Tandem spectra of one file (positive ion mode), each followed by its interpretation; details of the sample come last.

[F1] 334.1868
69.0699 ... 29 C5H9+, 95.0858 ... 22 C7H11+, 97.0651 ... 100 C6H9O+, 101.0601 ... 41 C5H9O2+, 109.0651 ... 26 C7H9O+, 111.0807 ... 20 C7H11O+, 113.0599 ... 47 C6H9O2+, 115.0755 ... 25 C6H11O2+, 131.0703 ... 20 C6H11O3+, 169.0858 ... 20 C9H13O3+
C15H28NO7+; most likely C15H24O7 as [M+NH4]+. No structure assigned. Observed at 5.8 min.

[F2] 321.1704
91.0544 ... 25 C7H7+, 123.0806 ... 20, 139.0751 ... 21 C8H11O2+, 243.1382 ... 18 C16H19O2+, 257.1531 ... 24 C17H21O2+, 261.1482 ... 25 C16H21O3+, 275.1637 ... 22 C17H23O3+, 285.1482 ... 24 C18H21O3+, 303.1587 ... 54 C18H23O4+, 321.1694 ... 100 C18H25O5+ (precursor)
Composition C18H25O5+; not identified further. Observed at 5.7 min.

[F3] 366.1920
154.1227 ... 23 C9H16NO+, 257.1536 ... 18 C17H21O2+, 285.1470 ... 38, 303.1594 ... 49 C18H23O4+, 313.1418 ... 28, 331.1523 ... 84, 331.1897 ... 21, 349.1652 ... 100 C19H25O6+, 349.2018 ... 15, 366.1878 ... 22 C19H28NO6+ (precursor)
Composition C19H28NO6+; not identified further. Observed at 5.7 min.

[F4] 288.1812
99.0444 ... 26 C5H7O2+, 133.1013 ... 21 C10H13+, 175.1117 ... 36 C12H15O+, 193.1222 ... 100 C12H17O2+, 203.1064 ... 19 C13H15O2+, 221.1174 ... 26 C13H17O3+, 239.1279 ... 43 C13H19O4+, 253.1439 ... 19 C14H21O4+, 257.1384 ... 31 C13H21O5+, 271.1544 ... 36 C14H23O5+
Composition C14H26NO5+; not identified further. Observed at 5.8 min.

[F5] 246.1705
81.0700 ... 5 C6H9+, 105.0702 ... 3, 109.0651 ... 4, 123.1170 ... 6 C9H15+, 147.1169 ... 26 C11H15+, 165.1274 ... 18 C11H17O+, 175.1117 ... 7 C12H15O+, 193.1223 ... 8 C12H17O2+, 211.1328 ... 8 C12H19O3+, 229.1437 ... 100 C12H21O4+
Composition C12H24NO4+; not identified further. Class: Fatty Acyls. Observed at 5.7 min.

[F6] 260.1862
57.0337 ... 8 C3H5O+, 85.0649 ... 6 C5H9O+, 107.0858 ... 5 C8H11+, 125.0960 ... 7 C8H13O+, 151.1118 ... 6 C10H15O+, 161.1323 ... 8 C12H17+, 179.1428 ... 11 C12H19O+, 197.1534 ... 51 C12H21O2+, 207.1379 ... 11 C13H19O2+, 225.1485 ... 100 C13H21O3+
C13H26NO4+; most likely C13H22O4 as [M+NH4]+. No structure assigned. Observed at 5.8 min.

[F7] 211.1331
81.0700 ... 37 C6H9+, 107.0858 ... 29 C8H11+, 119.0856 ... 34 C9H11+, 123.1169 ... 31 C9H15+, 147.1169 ... 100 C11H15+, 151.1118 ... 72 C10H15O+, 165.1274 ... 50 C11H17O+, 175.1117 ... 38 C12H15O+, 193.1222 ... 68 C12H17O2+, 211.1319 ... 55 C12H19O3+ (precursor)
C12H19O3+; most likely C12H18O3 as [M+H]+. No structure assigned. Observed at 5.7 min.

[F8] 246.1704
95.0857 ... 7 C7H11+, 109.0651 ... 8 C7H9O+, 133.1012 ... 6 C10H13+, 147.1169 ... 30 C11H15+, 165.1273 ... 25 C11H17O+, 169.0859 ... 9 C9H13O3+, 175.1117 ... 9 C12H15O+, 193.1222 ... 68 C12H17O2+, 211.1329 ... 49 C12H19O3+, 229.1436 ... 100 C12H21O4+
C12H24NO4+; most likely C12H20O4 as [M+NH4]+. No structure assigned. Observed at 5.8 min.

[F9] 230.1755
109.1014 ... 6 C8H13+, 111.0807 ... 5 C7H11O+, 119.0856 ... 6 C9H11+, 121.1012 ... 20, 137.0959 ... 29 C9H13O+, 148.1202 ... 7, 149.1325 ... 18 C11H17+, 177.1272 ... 27 C12H17O+, 195.1377 ... 100 C12H19O2+, 213.1484 ... 17 C12H21O3+
C12H24NO3+; most likely C12H20O3 as [M+NH4]+. No structure assigned. Class: Lactones. Observed at 5.8 min.

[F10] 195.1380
85.0649 ... 11 C5H9O+, 107.0858 ... 12 C8H11+, 111.0807 ... 15 C7H11O+, 119.0856 ... 18 C9H11+, 121.1013 ... 58, 135.1167 ... 23 C10H15+, 137.0959 ... 100 C9H13O+, 149.1325 ... 20 C11H17+, 177.1273 ... 36 C12H17O+, 195.1376 ... 60 C12H19O2+ (precursor)
Composition C12H19O2+; not identified further. Observed at 5.7 min.
Candidates for C12H18O2 [M+H]+, with the chance of each: 3,4,4-trimethyl-5-(2-oxopropyl)cyclohex-2-en-1-one, CC(=O)CC1CC(=O)C=C(C)C1(C)C, p=0.11; 7,7-dimethyl-1-(2-oxopropyl)bicyclo[2.2.1]heptan-2-one, CC(=O)CC12CCC(CC1=O)C2(C)C, p=0.07; none of these, p=0.82

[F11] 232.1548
95.0858 ... 15 C7H11+, 119.0856 ... 67 C9H11+, 137.0959 ... 96 C9H13O+, 147.0804 ... 15 C10H11O+, 155.1066 ... 20 C9H15O2+, 165.0910 ... 85 C10H13O2+, 183.1014 ... 12 C10H15O3+, 197.1170 ... 38 C11H17O3+, 201.1119 ... 100 C10H17O4+, 215.1277 ... 47 C11H19O4+
Composition C11H22NO4+; not identified further. Observed at 5.8 min.

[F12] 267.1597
109.1014 ... 17 C8H13+, 123.0805 ... 26, 151.0754 ... 66 C9H11O2+, 189.1272 ... 29 C13H17O+, 193.0857 ... 38 C11H13O3+, 209.1171 ... 21 C12H17O3+, 211.0963 ... 24 C11H15O4+, 231.1382 ... 18 C15H19O2+, 249.1485 ... 63 C15H21O3+, 267.1590 ... 100 C15H23O4+ (precursor)
Composition C15H23O4+; not identified further. Observed at 5.8 min.

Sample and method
Source given for the study: environmental samples
Acquired on: Q Exactive
Method: positive mode, MS2 DDA, Q Exactive
Setting: pier surface seawater
Extract: solid phase extraction (PPL)
Material: surface seawater dissolved organic matter
Project: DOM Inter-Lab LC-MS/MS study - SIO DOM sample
Keywords: DOM, LC-MS/MS, Inter-Lab comparison
